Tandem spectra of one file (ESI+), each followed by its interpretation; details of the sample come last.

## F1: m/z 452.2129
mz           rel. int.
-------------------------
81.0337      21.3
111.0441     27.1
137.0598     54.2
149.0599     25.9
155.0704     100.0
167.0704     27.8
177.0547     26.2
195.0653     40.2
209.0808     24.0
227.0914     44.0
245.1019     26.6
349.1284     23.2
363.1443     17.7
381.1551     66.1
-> Likely formula C19H30O11 ([M+NH4]+, ion C19H34NO11+). Confidence 1.00. Elutes at 236 s.
Annotated peaks: m/z 81.0337 C5H5O+; m/z 111.0441 C6H7O2+; m/z 137.0598 C8H9O2+; m/z 149.0599 C9H9O2+; m/z 155.0704 C8H11O3+; m/z 167.0704 C9H11O3+; m/z 177.0547 C10H9O3+; m/z 195.0653 C10H11O4+; m/z 209.0808 C11H13O4+; m/z 227.0914 C11H15O5+; m/z 245.1019 C11H17O6+; m/z 349.1284 C18H21O7+; m/z 363.1443 C19H23O7+ (loss of H11NO4); m/z 381.1551 C19H25O8+ (loss of H9NO3)

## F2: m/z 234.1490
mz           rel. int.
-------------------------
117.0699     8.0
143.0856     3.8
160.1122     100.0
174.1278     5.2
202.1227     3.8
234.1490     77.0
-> The ion is C14H20NO2+. Confidence 1.00. Elutes at 238 s.
Annotated peaks: m/z 117.0699 C9H9+; m/z 160.1122 C11H14N+ (loss of C3H6O2); m/z 174.1278 C12H16N+ (loss of C2H4O2); m/z 234.1490 C14H20NO2+ precursor

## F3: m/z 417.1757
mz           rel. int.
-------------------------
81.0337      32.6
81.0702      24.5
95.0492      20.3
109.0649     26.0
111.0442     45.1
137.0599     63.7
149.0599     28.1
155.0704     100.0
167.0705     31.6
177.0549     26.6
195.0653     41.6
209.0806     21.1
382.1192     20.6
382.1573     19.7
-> Likely formula C19H28O10 ([M+H]+, ion C19H29O10+). Confidence 0.92. Elutes at 245 s.
Annotated peaks: m/z 81.0337 C5H5O+; m/z 81.0702 C6H9+; m/z 95.0492 C6H7O+; m/z 109.0649 C7H9O+; m/z 111.0442 C6H7O2+; m/z 137.0599 C8H9O2+; m/z 149.0599 C9H9O2+; m/z 155.0704 C8H11O3+; m/z 167.0705 C9H11O3+; m/z 177.0549 C10H9O3+; m/z 195.0653 C10H11O4+; m/z 209.0806 C11H13O4+

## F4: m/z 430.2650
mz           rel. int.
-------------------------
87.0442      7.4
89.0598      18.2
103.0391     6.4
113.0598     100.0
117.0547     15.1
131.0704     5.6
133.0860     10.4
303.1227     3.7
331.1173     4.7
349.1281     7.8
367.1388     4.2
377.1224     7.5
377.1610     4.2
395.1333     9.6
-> Likely formula C18H36O10 ([M+NH4]+, ion C18H40NO10+). Confidence 0.90. Elutes at 254 s.
Annotated peaks: m/z 87.0442 C4H7O2+; m/z 89.0598 C4H9O2+; m/z 103.0391 C4H7O3+; m/z 113.0598 C6H9O2+; m/z 117.0547 C5H9O3+; m/z 131.0704 C6H11O3+; m/z 133.0860 C6H13O3+

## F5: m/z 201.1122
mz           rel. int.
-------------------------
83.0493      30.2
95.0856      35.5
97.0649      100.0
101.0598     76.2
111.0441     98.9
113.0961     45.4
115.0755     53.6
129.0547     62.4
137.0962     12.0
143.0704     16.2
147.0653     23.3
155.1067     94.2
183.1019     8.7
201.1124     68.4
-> The ion is C10H17O4+. Possibly formed in the source. Confidence 0.99. Elutes at 259 s.
Annotated peaks: m/z 83.0493 C5H7O+; m/z 95.0856 C7H11+; m/z 97.0649 C6H9O+; m/z 101.0598 C5H9O2+; m/z 111.0441 C6H7O2+ (loss of C4H10O2); m/z 113.0961 C7H13O+ (loss of C3H4O3); m/z 115.0755 C6H11O2+ (loss of C4H6O2); m/z 129.0547 C6H9O3+ (loss of C4H8O); m/z 137.0962 C9H13O+ (loss of CH2O2 + H2O); m/z 143.0704 C7H11O3+ (loss of C3H6O); m/z 147.0653 C6H11O4+ (loss of C4H6); m/z 155.1067 C9H15O2+ (loss of CH2O2); m/z 183.1019 C10H15O3+ (loss of H2O); m/z 201.1124 C10H17O4+ precursor

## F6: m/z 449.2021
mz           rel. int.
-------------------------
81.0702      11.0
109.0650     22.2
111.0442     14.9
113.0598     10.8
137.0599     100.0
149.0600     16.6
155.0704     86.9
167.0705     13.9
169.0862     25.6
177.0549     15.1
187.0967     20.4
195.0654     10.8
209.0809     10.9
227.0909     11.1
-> Likely formula C20H32O11 ([M+H]+, ion C20H33O11+). Confidence 0.75. Elutes at 273 s.
Annotated peaks: m/z 81.0702 C6H9+; m/z 109.0650 C7H9O+; m/z 111.0442 C6H7O2+; m/z 113.0598 C6H9O2+; m/z 137.0599 C8H9O2+; m/z 149.0600 C9H9O2+; m/z 155.0704 C8H11O3+; m/z 167.0705 C9H11O3+; m/z 169.0862 C9H13O3+; m/z 177.0549 C10H9O3+; m/z 187.0967 C9H15O4+; m/z 195.0654 C10H11O4+; m/z 209.0809 C11H13O4+; m/z 227.0909 C11H15O5+

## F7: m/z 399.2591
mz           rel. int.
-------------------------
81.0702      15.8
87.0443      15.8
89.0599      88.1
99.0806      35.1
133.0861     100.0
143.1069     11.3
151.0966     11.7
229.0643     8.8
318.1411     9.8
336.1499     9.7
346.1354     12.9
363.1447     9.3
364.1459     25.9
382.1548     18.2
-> Likely formula C18H38O9 ([M+H]+, ion C18H39O9+). Confidence 0.93. Elutes at 274 s.
Annotated peaks: m/z 81.0702 C6H9+; m/z 87.0443 C4H7O2+; m/z 89.0599 C4H9O2+; m/z 99.0806 C6H11O+; m/z 133.0861 C6H13O3+; m/z 143.1069 C8H15O2+; m/z 151.0966 C6H15O4+

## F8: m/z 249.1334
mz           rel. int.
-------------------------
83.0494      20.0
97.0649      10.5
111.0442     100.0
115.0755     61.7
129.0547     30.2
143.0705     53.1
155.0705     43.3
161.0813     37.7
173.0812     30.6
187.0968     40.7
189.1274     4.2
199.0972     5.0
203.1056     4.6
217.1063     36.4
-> Likely formula C11H20O6 ([M+H]+, ion C11H21O6+). Confidence 0.99. Elutes at 283 s.
Candidates for C11H20O6 [M+H]+, with the chance of each: 6-O-[2-(2-hydroxyethoxy)ethyl] 1-O-methyl hexanedioate, COC(=O)CCCCC(=O)OCCOCCO (in silico) (0.13); O=C(O)CCCCCC(=O)OCCOCCO (in silico) (0.04); none of these (0.83)
Annotated peaks: m/z 83.0494 C5H7O+; m/z 97.0649 C6H9O+; m/z 111.0442 C6H7O2+; m/z 115.0755 C6H11O2+; m/z 129.0547 C6H9O3+; m/z 143.0705 C7H11O3+; m/z 155.0705 C8H11O3+ (loss of C3H10O3); m/z 161.0813 C7H13O4+ (loss of C4H8O2); m/z 173.0812 C8H13O4+ (loss of C3H8O2); m/z 187.0968 C9H15O4+ (loss of C2H6O2); m/z 199.0972 C10H15O4+ (loss of CH6O2); m/z 217.1063 C10H17O5+ (loss of CH4O)

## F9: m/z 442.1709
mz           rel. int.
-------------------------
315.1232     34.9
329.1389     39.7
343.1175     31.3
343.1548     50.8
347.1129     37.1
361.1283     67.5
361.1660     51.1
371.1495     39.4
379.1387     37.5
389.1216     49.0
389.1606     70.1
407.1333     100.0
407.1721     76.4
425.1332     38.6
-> Likely formula C20H24O10 ([M+NH4]+, ion C20H28NO10+). Confidence 0.96. Elutes at 290 s.
Annotated peaks: m/z 315.1232 C18H19O5+; m/z 329.1389 C19H21O5+; m/z 343.1175 C19H19O6+ (loss of CH9NO4); m/z 347.1129 C18H19O7+ (loss of C2H9NO3); m/z 361.1283 C19H21O7+ (loss of CH7NO3); m/z 379.1387 C19H23O8+ (loss of CH5NO2); m/z 407.1333 C20H23O9+ (loss of H2O + NH3)

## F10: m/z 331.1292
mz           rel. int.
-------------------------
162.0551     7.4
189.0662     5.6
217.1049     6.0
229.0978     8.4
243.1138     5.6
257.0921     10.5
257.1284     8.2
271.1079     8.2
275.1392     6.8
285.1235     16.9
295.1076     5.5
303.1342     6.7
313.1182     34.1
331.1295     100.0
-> The ion is C17H19N2O5+. Confidence 0.99. Elutes at 297 s.
Annotated peaks: m/z 162.0551 C9H8NO2+; m/z 189.0662 C10H9N2O2+; m/z 229.0978 C13H13N2O2+; m/z 243.1138 C14H15N2O2+ (loss of C3H4O3); m/z 257.0921 C14H13N2O3+ (loss of C3H6O2); m/z 257.1284 C15H17N2O2+ (loss of C2H2O3); m/z 271.1079 C15H15N2O3+ (loss of C2H4O2); m/z 275.1392 C15H19N2O3+ (loss of C2O2); m/z 285.1235 C16H17N2O3+ (loss of CH2O2); m/z 295.1076 C17H15N2O3+ (loss of 2 H2O); m/z 303.1342 C16H19N2O4+ (loss of CO); m/z 313.1182 C17H17N2O4+ (loss of H2O); m/z 331.1295 C17H19N2O5+ precursor

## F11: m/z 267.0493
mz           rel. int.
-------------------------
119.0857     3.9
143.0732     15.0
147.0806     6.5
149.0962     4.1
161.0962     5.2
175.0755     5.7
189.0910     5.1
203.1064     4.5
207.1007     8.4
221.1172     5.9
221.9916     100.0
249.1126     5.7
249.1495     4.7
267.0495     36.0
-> Likely formula C12H15BrN2 ([M+H]+, ion C12H16BrN2+). Class: Indoles and derivatives. Confidence 0.97. Elutes at 298 s.
Annotated peaks: m/z 143.0732 C10H9N+•; m/z 221.9916 C10H9BrN+ (loss of C2H7N); m/z 267.0495 C12H16BrN2+ precursor

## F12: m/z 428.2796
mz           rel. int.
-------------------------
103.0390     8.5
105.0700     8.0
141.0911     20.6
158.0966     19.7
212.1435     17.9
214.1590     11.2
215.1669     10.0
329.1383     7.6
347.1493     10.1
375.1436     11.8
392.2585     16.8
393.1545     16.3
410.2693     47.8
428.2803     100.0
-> Tentative composition C26H38NO4+. Confidence 0.88. Elutes at 309 s.
Annotated peaks: m/z 103.0390 C4H7O3+; m/z 105.0700 C8H9+; m/z 141.0911 C8H13O2+; m/z 158.0966 C11H12N+; m/z 212.1435 C15H18N+; m/z 214.1590 C15H20N+; m/z 215.1669 C15H21N+•; m/z 392.2585 C26H34NO2+ (loss of 2 H2O); m/z 410.2693 C26H36NO3+ (loss of H2O); m/z 428.2803 C26H38NO4+ precursor

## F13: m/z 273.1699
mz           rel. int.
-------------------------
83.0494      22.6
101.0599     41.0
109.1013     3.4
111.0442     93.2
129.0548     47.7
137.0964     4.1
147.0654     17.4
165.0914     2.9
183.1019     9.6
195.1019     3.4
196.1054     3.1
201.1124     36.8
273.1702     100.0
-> The ion is C14H25O5+. Confidence 0.98. Elutes at 349 s.
Annotated peaks: m/z 83.0494 C5H7O+; m/z 101.0599 C5H9O2+; m/z 111.0442 C6H7O2+; m/z 129.0548 C6H9O3+; m/z 137.0964 C9H13O+; m/z 147.0654 C6H11O4+; m/z 183.1019 C10H15O3+ (loss of C4H10O2); m/z 201.1124 C10H17O4+ (loss of C4H8O); m/z 273.1702 C14H25O5+ precursor

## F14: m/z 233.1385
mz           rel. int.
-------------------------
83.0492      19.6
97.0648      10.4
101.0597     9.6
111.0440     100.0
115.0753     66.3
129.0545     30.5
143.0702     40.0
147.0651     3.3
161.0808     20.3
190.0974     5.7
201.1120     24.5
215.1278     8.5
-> Likely formula C11H20O5 ([M+H]+, ion C11H21O5+). Confidence 1.00. Elutes at 352 s.
Candidates for C11H20O5 [M+H]+, with the chance of each: 6-O-(4-hydroxybutyl) 1-O-methyl hexanedioate, COC(=O)CCCCC(=O)OCCCCO (0.26); 7-(4-hydroxybutoxy)-7-oxoheptanoic acid, O=C(O)CCCCCC(=O)OCCCCO (0.16); neopentyl glycol adipate, CC(C)(CO)COC(=O)CCCCC(=O)O (0.03); none of these (0.55)
Annotated peaks: m/z 83.0492 C5H7O+; m/z 97.0648 C6H9O+; m/z 101.0597 C5H9O2+; m/z 111.0440 C6H7O2+; m/z 115.0753 C6H11O2+; m/z 129.0545 C6H9O3+; m/z 143.0702 C7H11O3+ (loss of C4H10O2); m/z 161.0808 C7H13O4+ (loss of C4H8O); m/z 201.1120 C10H17O4+ (loss of CH4O); m/z 215.1278 C11H19O4+ (loss of H2O)

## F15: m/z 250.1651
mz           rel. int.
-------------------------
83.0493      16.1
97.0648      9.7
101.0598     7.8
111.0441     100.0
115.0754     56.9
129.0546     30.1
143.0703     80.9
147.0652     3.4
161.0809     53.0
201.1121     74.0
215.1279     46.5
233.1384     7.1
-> The ion is C11H24NO5+. Confidence 1.00. Elutes at 352 s.
Annotated peaks: m/z 83.0493 C5H7O+; m/z 97.0648 C6H9O+; m/z 101.0598 C5H9O2+; m/z 111.0441 C6H7O2+; m/z 115.0754 C6H11O2+; m/z 129.0546 C6H9O3+; m/z 161.0809 C7H13O4+ (loss of C4H11NO); m/z 201.1121 C10H17O4+ (loss of CH7NO); m/z 215.1279 C11H19O4+ (loss of H2O + NH3); m/z 233.1384 C11H21O5+ (loss of NH3)

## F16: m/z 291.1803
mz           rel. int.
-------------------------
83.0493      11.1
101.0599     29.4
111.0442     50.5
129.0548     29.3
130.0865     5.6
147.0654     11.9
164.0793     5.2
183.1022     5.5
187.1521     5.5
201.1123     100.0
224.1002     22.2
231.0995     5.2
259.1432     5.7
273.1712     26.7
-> Likely formula C14H26O6 ([M+H]+, ion C14H27O6+). Class: Fatty Acyls. Confidence 0.94. Elutes at 354 s.
Candidates for C14H26O6 [M+H]+, with the chance of each: AA-BD2 linear, O=C(CCCCC(=O)OCCCCO)OCCCCO (0.11); bis(3-hydroxybutyl) hexanedioate, CC(O)CCOC(=O)CCCCC(=O)OCCC(C)O (0.06); bis(3-hydroxy-2-methylpropyl) hexanedioate, CC(CO)COC(=O)CCCCC(=O)OCC(C)CO (0.03); none of these (0.80)
Annotated peaks: m/z 83.0493 C5H7O+; m/z 101.0599 C5H9O2+; m/z 111.0442 C6H7O2+; m/z 129.0548 C6H9O3+; m/z 147.0654 C6H11O4+; m/z 201.1123 C10H17O4+ (loss of C4H10O2)

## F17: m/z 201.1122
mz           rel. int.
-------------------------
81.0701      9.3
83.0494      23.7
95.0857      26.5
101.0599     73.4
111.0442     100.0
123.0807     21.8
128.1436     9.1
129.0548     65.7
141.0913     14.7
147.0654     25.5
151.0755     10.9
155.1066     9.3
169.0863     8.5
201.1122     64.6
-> The ion is C10H17O4+. Confidence 1.00. Co-elutes with F14, which gives this ion as a fragment: possibly formed in the source. Elutes at 355 s.
Annotated peaks: m/z 81.0701 C6H9+; m/z 83.0494 C5H7O+; m/z 95.0857 C7H11+; m/z 101.0599 C5H9O2+; m/z 111.0442 C6H7O2+ (loss of C4H10O2); m/z 123.0807 C8H11O+ (loss of C2H6O3); m/z 129.0548 C6H9O3+ (loss of C4H8O); m/z 141.0913 C8H13O2+ (loss of C2H4O2); m/z 147.0654 C6H11O4+ (loss of C4H6); m/z 151.0755 C9H11O2+ (loss of CH6O2); m/z 155.1066 C9H15O2+ (loss of CH2O2); m/z 169.0863 C9H13O3+ (loss of CH4O); m/z 201.1122 C10H17O4+ precursor

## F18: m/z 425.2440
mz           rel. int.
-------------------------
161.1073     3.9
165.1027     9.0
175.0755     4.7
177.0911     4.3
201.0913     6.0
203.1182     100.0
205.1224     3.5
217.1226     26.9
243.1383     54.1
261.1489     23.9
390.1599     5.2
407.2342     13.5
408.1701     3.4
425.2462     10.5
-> The ion is C25H33N2O4+. Confidence 0.99. Elutes at 364 s.
Annotated peaks: m/z 165.1027 C9H13N2O+; m/z 175.0755 C11H11O2+; m/z 177.0911 C11H13O2+; m/z 201.0913 C13H13O2+; m/z 203.1182 C12H15N2O+; m/z 217.1226 C14H17O2+; m/z 243.1383 C16H19O2+; m/z 261.1489 C16H21O3+; m/z 407.2342 C25H31N2O3+ (loss of H2O); m/z 425.2462 C25H33N2O4+ precursor

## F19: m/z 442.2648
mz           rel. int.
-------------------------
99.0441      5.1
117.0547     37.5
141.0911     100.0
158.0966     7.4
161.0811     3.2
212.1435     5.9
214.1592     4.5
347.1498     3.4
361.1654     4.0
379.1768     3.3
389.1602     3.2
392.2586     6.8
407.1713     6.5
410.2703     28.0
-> Likely formula C19H36O10 ([M+NH4]+, ion C19H40NO10+). Confidence 0.96. Elutes at 381 s.
Annotated peaks: m/z 99.0441 C5H7O2+; m/z 117.0547 C5H9O3+; m/z 141.0911 C8H13O2+; m/z 158.0966 C11H12N+; m/z 212.1435 C15H18N+; m/z 214.1592 C15H20N+

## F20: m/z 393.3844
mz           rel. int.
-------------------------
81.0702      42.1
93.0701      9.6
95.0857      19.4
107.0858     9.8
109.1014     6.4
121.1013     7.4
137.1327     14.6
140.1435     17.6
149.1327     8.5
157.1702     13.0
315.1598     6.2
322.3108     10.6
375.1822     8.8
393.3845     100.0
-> Likely formula C25H48N2O ([M+H]+, ion C25H49N2O+). Class: Prenol lipids. Confidence 0.83. Elutes at 400 s.
Annotated peaks: m/z 81.0702 C6H9+; m/z 93.0701 C7H9+; m/z 95.0857 C7H11+; m/z 107.0858 C8H11+; m/z 109.1014 C8H13+; m/z 121.1013 C9H13+; m/z 137.1327 C10H17+; m/z 140.1435 C9H18N+; m/z 149.1327 C11H17+; m/z 157.1702 C9H21N2+; m/z 322.3108 C21H40NO+ (loss of C4H9N); m/z 393.3845 C25H49N2O+ precursor

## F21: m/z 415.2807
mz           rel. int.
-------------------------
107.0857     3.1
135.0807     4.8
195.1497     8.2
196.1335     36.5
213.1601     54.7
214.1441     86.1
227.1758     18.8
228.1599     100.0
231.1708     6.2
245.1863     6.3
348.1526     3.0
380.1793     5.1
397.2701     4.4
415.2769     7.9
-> Likely formula C21H38N2O6 ([M+H]+, ion C21H39N2O6+). Class: Fatty Acyls. Confidence 1.00. Elutes at 419 s.
Annotated peaks: m/z 135.0807 C9H11O+; m/z 195.1497 C11H19N2O+; m/z 196.1335 C11H18NO2+; m/z 213.1601 C11H21N2O2+; m/z 214.1441 C11H20NO3+; m/z 227.1758 C12H23N2O2+; m/z 228.1599 C12H22NO3+; m/z 231.1708 C11H23N2O3+; m/z 245.1863 C12H25N2O3+; m/z 397.2701 C21H37N2O5+ (loss of H2O); m/z 415.2769 C21H39N2O6+ precursor

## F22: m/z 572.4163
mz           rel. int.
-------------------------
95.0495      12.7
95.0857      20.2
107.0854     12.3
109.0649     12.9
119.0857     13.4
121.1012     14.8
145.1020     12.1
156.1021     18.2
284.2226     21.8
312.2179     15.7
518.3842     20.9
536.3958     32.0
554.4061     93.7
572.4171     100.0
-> Likely formula C31H57NO8 ([M+H]+, ion C31H58NO8+). Confidence 0.79. Elutes at 427 s.
Annotated peaks: m/z 95.0495 C6H7O+; m/z 95.0857 C7H11+; m/z 107.0854 C8H11+; m/z 109.0649 C7H9O+; m/z 119.0857 C9H11+; m/z 121.1012 C9H13+; m/z 156.1021 C8H14NO2+; m/z 284.2226 C16H30NO3+; m/z 312.2179 C17H30NO4+; m/z 518.3842 C31H52NO5+ (loss of 3 H2O); m/z 536.3958 C31H54NO6+ (loss of 2 H2O); m/z 554.4061 C31H56NO7+ (loss of H2O); m/z 572.4171 C31H58NO8+ precursor

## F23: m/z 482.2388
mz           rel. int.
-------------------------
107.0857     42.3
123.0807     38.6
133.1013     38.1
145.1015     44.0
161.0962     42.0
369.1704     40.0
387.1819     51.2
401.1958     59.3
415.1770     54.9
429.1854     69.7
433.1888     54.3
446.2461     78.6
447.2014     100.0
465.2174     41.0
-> Likely formula C24H32O9 ([M+NH4]+, ion C24H36NO9+). Confidence 0.99. Elutes at 434 s.
Annotated peaks: m/z 107.0857 C8H11+; m/z 123.0807 C8H11O+; m/z 133.1013 C10H13+; m/z 161.0962 C11H13O+; m/z 369.1704 C22H25O5+; m/z 401.1958 C23H29O6+ (loss of CH7NO3); m/z 447.2014 C24H31O8+ (loss of H2O + NH3)

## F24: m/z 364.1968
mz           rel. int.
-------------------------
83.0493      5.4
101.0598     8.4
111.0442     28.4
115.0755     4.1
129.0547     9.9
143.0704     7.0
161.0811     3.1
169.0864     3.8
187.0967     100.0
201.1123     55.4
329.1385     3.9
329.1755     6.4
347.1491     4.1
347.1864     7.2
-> Likely formula C16H26O8 ([M+NH4]+, ion C16H30NO8+). Class: Carboxylic acids and derivatives. Confidence 0.98. Elutes at 446 s.
Annotated peaks: m/z 83.0493 C5H7O+; m/z 101.0598 C5H9O2+; m/z 111.0442 C6H7O2+; m/z 115.0755 C6H11O2+; m/z 129.0547 C6H9O3+; m/z 143.0704 C7H11O3+; m/z 187.0967 C9H15O4+; m/z 201.1123 C10H17O4+

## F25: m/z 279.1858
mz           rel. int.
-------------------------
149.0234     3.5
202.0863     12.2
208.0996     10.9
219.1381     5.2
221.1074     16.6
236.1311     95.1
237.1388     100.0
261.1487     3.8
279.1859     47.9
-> Likely formula C19H22N2 ([M+H]+, ion C19H23N2+). Confidence 0.88. Elutes at 449 s.
Candidates for C19H22N2 [M+H]+, with the chance of each: CCN(c1ccc(-c2cc3ccccc3[nH]2)cc1)C(C)C (in silico) (0.10); none of these (0.90)
Annotated peaks: m/z 208.0996 C14H12N2+•; m/z 221.1074 C15H13N2+ (loss of C4H10); m/z 236.1311 C16H16N2+•; m/z 237.1388 C16H17N2+ (loss of C3H6); m/z 279.1859 C19H23N2+ precursor

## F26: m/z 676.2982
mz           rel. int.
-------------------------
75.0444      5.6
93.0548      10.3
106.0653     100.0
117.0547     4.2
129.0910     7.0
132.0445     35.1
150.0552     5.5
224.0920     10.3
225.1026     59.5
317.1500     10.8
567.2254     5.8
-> Likely formula C35H38N4O9 ([M+NH4]+, ion C35H42N5O9+). Class: Benzene and substituted derivatives. Confidence 0.94. Elutes at 452 s.
Candidates for C35H38N4O9 [M+NH4]+, with the chance of each: O=C(Nc1ccc(Cc2ccc(NC(=O)OCC(O)CO)cc2)cc1)Nc1ccc(Cc2ccc(NC(=O)OCC(O)CO)cc2)cc1 (in silico) (0.20); none of these (0.80)
Annotated peaks: m/z 75.0444 C3H7O2+; m/z 93.0548 C3H9O3+; m/z 106.0653 C7H8N+; m/z 117.0547 C5H9O3+; m/z 129.0910 C7H13O2+; m/z 132.0445 C8H6NO+; m/z 150.0552 C8H8NO2+; m/z 224.0920 C11H14NO4+; m/z 225.1026 C14H13N2O+; m/z 317.1500 C17H21N2O4+; m/z 567.2254 C32H31N4O6+

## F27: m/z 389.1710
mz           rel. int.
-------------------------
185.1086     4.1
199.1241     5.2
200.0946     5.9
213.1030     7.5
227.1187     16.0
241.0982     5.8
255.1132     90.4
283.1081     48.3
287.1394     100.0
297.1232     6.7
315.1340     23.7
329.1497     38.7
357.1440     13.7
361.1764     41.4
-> Likely formula C20H24N2O6 ([M+H]+, ion C20H25N2O6+). Confidence 0.90. Elutes at 453 s.
Annotated peaks: m/z 199.1241 C13H15N2+; m/z 213.1030 C13H13N2O+; m/z 227.1187 C14H15N2O+; m/z 241.0982 C14H13N2O2+; m/z 255.1132 C15H15N2O2+; m/z 283.1081 C16H15N2O3+; m/z 287.1394 C16H19N2O3+; m/z 297.1232 C17H17N2O3+ (loss of C3H8O3); m/z 315.1340 C17H19N2O4+ (loss of C3H6O2); m/z 329.1497 C18H21N2O4+ (loss of C2H4O2); m/z 357.1440 C19H21N2O5+ (loss of CH4O); m/z 361.1764 C19H25N2O5+ (loss of CO)

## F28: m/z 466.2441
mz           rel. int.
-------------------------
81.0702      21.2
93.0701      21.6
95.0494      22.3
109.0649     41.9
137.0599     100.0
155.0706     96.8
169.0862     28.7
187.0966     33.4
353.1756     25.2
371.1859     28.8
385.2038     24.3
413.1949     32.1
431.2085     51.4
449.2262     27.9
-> Likely formula C24H32O8 ([M+NH4]+, ion C24H36NO8+). Confidence 0.95. Elutes at 455 s.
Annotated peaks: m/z 81.0702 C6H9+; m/z 93.0701 C7H9+; m/z 95.0494 C6H7O+; m/z 109.0649 C7H9O+; m/z 137.0599 C8H9O2+; m/z 155.0706 C8H11O3+; m/z 169.0862 C9H13O3+; m/z 187.0966 C9H15O4+; m/z 353.1756 C22H25O4+; m/z 371.1859 C22H27O5+ (loss of C2H9NO3)

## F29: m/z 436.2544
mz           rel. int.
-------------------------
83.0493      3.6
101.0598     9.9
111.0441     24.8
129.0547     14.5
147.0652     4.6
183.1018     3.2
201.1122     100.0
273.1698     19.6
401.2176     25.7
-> The ion is C20H38NO9+. Class: Hydroxy acids and derivatives. Confidence 1.00. Elutes at 456 s.
Annotated peaks: m/z 101.0598 C5H9O2+; m/z 111.0441 C6H7O2+; m/z 129.0547 C6H9O3+; m/z 147.0652 C6H11O4+; m/z 201.1122 C10H17O4+; m/z 273.1698 C14H25O5+; m/z 401.2176 C20H33O8+ (loss of H2O + NH3)

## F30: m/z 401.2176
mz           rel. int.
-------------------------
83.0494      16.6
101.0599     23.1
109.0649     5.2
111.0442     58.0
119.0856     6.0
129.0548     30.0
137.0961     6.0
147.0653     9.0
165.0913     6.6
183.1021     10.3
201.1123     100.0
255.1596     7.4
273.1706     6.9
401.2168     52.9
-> The ion is C20H33O8+. Confidence 0.99. Elutes at 458 s.
Annotated peaks: m/z 83.0494 C5H7O+; m/z 101.0599 C5H9O2+; m/z 109.0649 C7H9O+; m/z 111.0442 C6H7O2+; m/z 119.0856 C9H11+; m/z 129.0548 C6H9O3+; m/z 137.0961 C9H13O+; m/z 147.0653 C6H11O4+; m/z 165.0913 C10H13O2+; m/z 183.1021 C10H15O3+; m/z 201.1123 C10H17O4+; m/z 255.1596 C14H23O4+; m/z 273.1706 C14H25O5+; m/z 401.2168 C20H33O8+ precursor

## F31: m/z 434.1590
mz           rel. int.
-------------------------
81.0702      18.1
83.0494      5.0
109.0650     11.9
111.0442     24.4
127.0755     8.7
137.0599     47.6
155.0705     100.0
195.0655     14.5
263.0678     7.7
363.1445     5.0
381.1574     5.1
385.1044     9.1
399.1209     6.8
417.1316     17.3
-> Likely formula C19H25ClO8 ([M+NH4]+, ion C19H29ClNO8+). Confidence 0.90. Elutes at 463 s.
Annotated peaks: m/z 81.0702 C6H9+; m/z 83.0494 C5H7O+; m/z 109.0650 C7H9O+; m/z 111.0442 C6H7O2+; m/z 127.0755 C7H11O2+; m/z 137.0599 C8H9O2+; m/z 155.0705 C8H11O3+; m/z 195.0655 C10H11O4+; m/z 263.0678 C11H16ClO5+; m/z 385.1044 C18H22ClO7+ (loss of CH7NO); m/z 399.1209 C19H24ClO7+ (loss of H2O + NH3); m/z 417.1316 C19H26ClO8+ (loss of NH3)

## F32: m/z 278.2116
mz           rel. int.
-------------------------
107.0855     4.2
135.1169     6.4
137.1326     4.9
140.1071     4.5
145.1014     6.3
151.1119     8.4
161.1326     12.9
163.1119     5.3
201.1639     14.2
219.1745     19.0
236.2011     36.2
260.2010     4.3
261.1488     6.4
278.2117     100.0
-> Likely formula C17H27NO2 ([M+H]+, ion C17H28NO2+). Confidence 0.90. Elutes at 473 s.
Annotated peaks: m/z 107.0855 C8H11+; m/z 135.1169 C10H15+; m/z 137.1326 C10H17+; m/z 140.1071 C8H14NO+; m/z 151.1119 C10H15O+; m/z 161.1326 C12H17+; m/z 163.1119 C11H15O+; m/z 201.1639 C15H21+ (loss of C2H7NO2); m/z 219.1745 C15H23O+ (loss of C2H5NO); m/z 236.2011 C15H26NO+ (loss of C2H2O); m/z 260.2010 C17H26NO+ (loss of H2O); m/z 278.2117 C17H28NO2+ precursor

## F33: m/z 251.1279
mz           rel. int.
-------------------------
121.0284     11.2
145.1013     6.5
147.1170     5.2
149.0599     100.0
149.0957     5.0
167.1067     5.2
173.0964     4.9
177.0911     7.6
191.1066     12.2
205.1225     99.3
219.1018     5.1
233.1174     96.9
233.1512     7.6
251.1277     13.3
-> Likely formula C14H18O4 ([M+H]+, ion C14H19O4+). Class: Organooxygen compounds. Confidence 0.97. Elutes at 474 s.
Candidates for C14H18O4 [M+H]+, with the chance of each: 5-(4-ethoxyphenyl)-3-methyl-5-oxopentanoic acid, CCOc1ccc(C(=O)CC(C)CC(=O)O)cc1 (0.22); 6-(4-ethoxyphenyl)-6-oxohexanoic acid, CCOc1ccc(C(=O)CCCCC(=O)O)cc1 (0.17); none of these (0.61)
Annotated peaks: m/z 121.0284 C7H5O2+; m/z 147.1170 C11H15+; m/z 149.0599 C9H9O2+; m/z 149.0957 C10H13O+; m/z 167.1067 C10H15O2+ (loss of C4H4O2); m/z 173.0964 C12H13O+ (loss of C2H6O3); m/z 177.0911 C11H13O2+ (loss of C3H6O2); m/z 191.1066 C12H15O2+ (loss of C2H4O2); m/z 205.1225 C13H17O2+ (loss of CH2O2); m/z 219.1018 C13H15O3+ (loss of CH4O); m/z 233.1174 C14H17O3+ (loss of H2O); m/z 251.1277 C14H19O4+ precursor

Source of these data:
Source given for the study: Ocean Environmental Samples
Instrument: Q Exactive
Method: Q Exactive
Study: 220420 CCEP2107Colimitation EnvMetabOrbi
Keywords: Ocean
MassIVE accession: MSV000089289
